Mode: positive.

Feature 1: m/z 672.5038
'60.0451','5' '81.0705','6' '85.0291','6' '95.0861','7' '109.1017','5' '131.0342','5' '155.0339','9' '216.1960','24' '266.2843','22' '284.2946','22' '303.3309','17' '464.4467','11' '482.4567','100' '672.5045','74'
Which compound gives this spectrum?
Composition C37H70NO9+; not identified further. This ion alone may not settle the call. Confidence 0.90. Eluted at 15.0 min.
Annotated peaks: m/z 60.0451 C2H6NO+; m/z 81.0705 C6H9+; m/z 85.0291 C4H5O2+; m/z 95.0861 C7H11+; m/z 109.1017 C8H13+; m/z 131.0342 C5H7O4+; m/z 155.0339 C7H7O4+; m/z 216.1960 C12H26NO2+; m/z 266.2843 C18H36N+; m/z 284.2946 C18H38NO+; m/z 464.4467 C30H58NO2+; m/z 482.4567 C30H60NO3+ loss of C7H10O6; m/z 672.5045 C37H70NO9+ (precursor)

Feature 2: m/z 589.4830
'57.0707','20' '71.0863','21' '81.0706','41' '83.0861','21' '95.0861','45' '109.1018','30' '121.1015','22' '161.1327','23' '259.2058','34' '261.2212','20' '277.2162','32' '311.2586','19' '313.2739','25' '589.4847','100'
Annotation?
Formula only (level 4): C37H64O5, [M+H]+. Eluted at 15.2 min.
Annotated peaks: m/z 57.0707 C4H9+; m/z 71.0863 C5H11+; m/z 81.0706 C6H9+; m/z 83.0861 C6H11+; m/z 95.0861 C7H11+; m/z 109.1018 C8H13+; m/z 121.1015 C9H13+; m/z 161.1327 C12H17+; m/z 259.2058 C18H27O+; m/z 261.2212 C18H29O+; m/z 277.2162 C18H29O2+; m/z 311.2586 C19H35O3+; m/z 313.2739 C19H37O3+; m/z 589.4847 C37H65O5+ (precursor)

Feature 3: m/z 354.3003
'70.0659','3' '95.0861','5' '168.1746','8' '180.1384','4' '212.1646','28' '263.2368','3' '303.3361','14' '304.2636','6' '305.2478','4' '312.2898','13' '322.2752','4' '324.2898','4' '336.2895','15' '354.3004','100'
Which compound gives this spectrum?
Composition C21H40NO3+; not identified further. Confidence 0.99. Eluted at 15.3 min.
Annotated peaks: m/z 70.0659 C4H8N+; m/z 95.0861 C7H11+; m/z 168.1746 C11H22N+ loss of C10H18O3; m/z 180.1384 C11H18NO+ loss of C10H22O2; m/z 212.1646 C12H22NO2+ loss of C9H18O; m/z 263.2368 C18H31O+ loss of C3H9NO2; m/z 304.2636 C20H34NO+ loss of CH6O2; m/z 305.2478 C20H33O2+ loss of CH7NO; m/z 312.2898 C19H38NO2+ loss of C2H2O; m/z 322.2752 C20H36NO2+ loss of CH4O; m/z 324.2898 C20H38NO2+ loss of CH2O; m/z 336.2895 C21H38NO2+ loss of H2O; m/z 354.3004 C21H40NO3+ (precursor)

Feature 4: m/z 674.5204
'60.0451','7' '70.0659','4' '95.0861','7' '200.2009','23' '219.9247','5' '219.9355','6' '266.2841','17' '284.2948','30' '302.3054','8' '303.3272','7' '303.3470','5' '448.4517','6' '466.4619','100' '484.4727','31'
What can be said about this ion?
Ion C37H72NO9+, likely [M+H]+ of C37H71NO9; structure open. Class: Sphingolipids. Confidence 0.95. Eluted at 15.4 min.
Annotated peaks: m/z 60.0451 C2H6NO+; m/z 95.0861 C7H11+; m/z 200.2009 C12H26NO+; m/z 266.2841 C18H36N+; m/z 284.2948 C18H38NO+; m/z 302.3054 C18H40NO2+; m/z 448.4517 C30H58NO+; m/z 466.4619 C30H60NO2+; m/z 484.4727 C30H62NO3+ loss of C7H10O6

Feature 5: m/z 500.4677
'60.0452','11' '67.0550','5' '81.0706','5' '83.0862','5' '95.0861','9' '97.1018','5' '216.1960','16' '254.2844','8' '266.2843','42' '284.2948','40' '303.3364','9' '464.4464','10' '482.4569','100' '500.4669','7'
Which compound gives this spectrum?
Composition C30H62NO4+; not identified further. Class: Sphingolipids. Confidence 1.00. Eluted at 15.7 min.
Annotated peaks: m/z 60.0452 C2H6NO+; m/z 67.0550 C5H7+; m/z 81.0706 C6H9+; m/z 83.0862 C6H11+; m/z 95.0861 C7H11+; m/z 97.1018 C7H13+; m/z 216.1960 C12H26NO2+; m/z 254.2844 C17H36N+; m/z 266.2843 C18H36N+; m/z 284.2948 C18H38NO+; m/z 464.4464 C30H58NO2+ loss of 2 H2O; m/z 482.4569 C30H60NO3+ loss of H2O; m/z 500.4669 C30H62NO4+ (precursor)

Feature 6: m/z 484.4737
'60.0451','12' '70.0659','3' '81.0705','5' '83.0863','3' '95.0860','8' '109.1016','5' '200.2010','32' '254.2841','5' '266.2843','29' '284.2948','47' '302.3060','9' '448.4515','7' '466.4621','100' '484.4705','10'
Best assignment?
Composition C30H62NO3+; not identified further. Class: Sphingolipids. Confidence 1.00. Eluted at 15.4 min.
Annotated peaks: m/z 60.0451 C2H6NO+; m/z 81.0705 C6H9+; m/z 95.0860 C7H11+; m/z 109.1016 C8H13+; m/z 200.2010 C12H26NO+; m/z 254.2841 C17H36N+; m/z 266.2843 C18H36N+; m/z 284.2948 C18H38NO+; m/z 302.3060 C18H40NO2+ loss of C12H22O; m/z 448.4515 C30H58NO+ loss of 2 H2O; m/z 466.4621 C30H60NO2+ loss of H2O; m/z 484.4705 C30H62NO3+ (precursor)

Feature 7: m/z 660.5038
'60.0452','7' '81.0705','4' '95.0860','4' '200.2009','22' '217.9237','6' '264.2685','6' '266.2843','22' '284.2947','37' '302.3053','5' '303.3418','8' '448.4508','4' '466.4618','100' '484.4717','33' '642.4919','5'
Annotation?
Ion C36H70NO9+, likely [M+H]+ of C36H69NO9; structure open. Class: Sphingolipids. Confidence 0.98. Eluted at 14.9 min.
Annotated peaks: m/z 60.0452 C2H6NO+; m/z 200.2009 C12H26NO+; m/z 264.2685 C18H34N+; m/z 266.2843 C18H36N+; m/z 284.2947 C18H38NO+; m/z 302.3053 C18H40NO2+; m/z 448.4508 C30H58NO+; m/z 466.4618 C30H60NO2+ loss of C6H10O7
Candidates for C36H69NO9 [M+H]+, with the chance of each: CCCCCCCCCCCCCCCC(O)C(COC1OC(C(=O)O)C(O)C(O)C1O)NC(=O)CCCCCCCCCCC (in silico) (0.20); something else (0.80)

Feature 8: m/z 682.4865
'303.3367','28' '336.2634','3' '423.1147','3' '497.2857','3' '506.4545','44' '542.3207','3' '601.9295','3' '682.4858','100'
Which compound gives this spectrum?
Ion C36H69NNaO9+, likely [M+Na]+ of C36H69NO9; structure open. Class: Sphingolipids. This ion alone may not settle the call. Confidence 0.92. Eluted at 14.9 min.
Annotated peaks: m/z 506.4545 C30H61NNaO3+ loss of C6H8O6; m/z 682.4858 C36H69NNaO9+ (precursor)

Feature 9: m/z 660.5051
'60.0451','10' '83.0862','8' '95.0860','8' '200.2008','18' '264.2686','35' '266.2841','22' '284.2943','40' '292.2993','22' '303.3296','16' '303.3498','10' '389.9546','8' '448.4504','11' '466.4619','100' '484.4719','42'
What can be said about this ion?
Ion C36H70NO9+, likely [M+H]+ of C36H69NO9; structure open. Class: Sphingolipids. Confidence 0.94. Eluted at 15.3 min.
Annotated peaks: m/z 60.0451 C2H6NO+; m/z 83.0862 C6H11+; m/z 95.0860 C7H11+; m/z 200.2008 C12H26NO+; m/z 264.2686 C18H34N+; m/z 266.2841 C18H36N+; m/z 466.4619 C30H60NO2+ loss of C6H10O7; m/z 484.4719 C30H62NO3+ loss of C6H8O6
Candidates for C36H69NO9 [M+H]+, with the chance of each: CCCCCCCCCCCCCCCC(O)C(COC1OC(C(=O)O)C(O)C(O)C1O)NC(=O)CCCCCCCCCCC (in silico) (0.20); something else (0.80)

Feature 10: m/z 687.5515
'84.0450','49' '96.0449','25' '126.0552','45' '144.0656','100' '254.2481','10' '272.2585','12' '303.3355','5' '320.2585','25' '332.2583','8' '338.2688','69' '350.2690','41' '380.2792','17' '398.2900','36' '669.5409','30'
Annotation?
Ion C38H75N2O8+, likely [M+H]+ of C38H74N2O8; structure open. Confidence 0.82. Eluted at 15.4 min.
Annotated peaks: m/z 84.0450 C4H6NO+; m/z 96.0449 C5H6NO+; m/z 126.0552 C6H8NO2+; m/z 144.0656 C6H10NO3+; m/z 254.2481 C16H32NO+; m/z 272.2585 C16H34NO2+; m/z 320.2585 C20H34NO2+; m/z 332.2583 C21H34NO2+; m/z 338.2688 C20H36NO3+; m/z 350.2690 C21H36NO3+; m/z 398.2900 C22H40NO5+; m/z 669.5409 C38H73N2O7+ loss of H2O
Candidates for C38H74N2O8 [M+H]+, with the chance of each: CC(C)CCCCCCCCCCC(O)CC(=O)NC1C(O)OC(CO)C(O)C1NC(=O)CC(O)CCCCCCCCCCC(C)C (in silico) (0.06); CCCCCCCCCCCCCC(O)CC(=O)NC1C(O)OC(CO)C(O)C1NC(=O)CC(O)CCCCCCCCCCCCC (in silico) (0.05); something else (0.89)

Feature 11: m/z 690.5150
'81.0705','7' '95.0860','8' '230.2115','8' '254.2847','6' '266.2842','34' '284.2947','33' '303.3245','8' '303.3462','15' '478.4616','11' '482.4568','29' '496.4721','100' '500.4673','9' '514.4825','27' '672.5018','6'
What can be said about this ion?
Ion C37H72NO10+, likely [M+H]+ of C37H71NO10; structure open. Class: Sphingolipids. Confidence 0.95. Eluted at 15.7 min.
Annotated peaks: m/z 81.0705 C6H9+; m/z 95.0860 C7H11+; m/z 230.2115 C13H28NO2+; m/z 254.2847 C17H36N+; m/z 266.2842 C18H36N+; m/z 284.2947 C18H38NO+; m/z 478.4616 C31H60NO2+; m/z 482.4568 C30H60NO3+; m/z 496.4721 C31H62NO3+ loss of C6H10O7; m/z 500.4673 C30H62NO4+ loss of C7H10O6; m/z 514.4825 C31H64NO4+ loss of C6H8O6
Candidates for C37H71NO10 [M+H]+, with the chance of each: CCCCCCCCCCCCCCCC(O)C(COC1OC(C(=O)O)C(O)C(O)C1O)NC(=O)C(O)CCCCCCCCCCC (in silico) (0.19); something else (0.81)

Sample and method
Listed for the study as a whole: Synechococcus, environmental samples
Mass spectrometer: Orbitrap QExactive HF
Preparation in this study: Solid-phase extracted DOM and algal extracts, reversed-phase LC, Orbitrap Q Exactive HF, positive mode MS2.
Run details: material: algal extract
Title: DOM Interlab-LCMS 2021 - lab15
Tags: DOM, Interlab Study
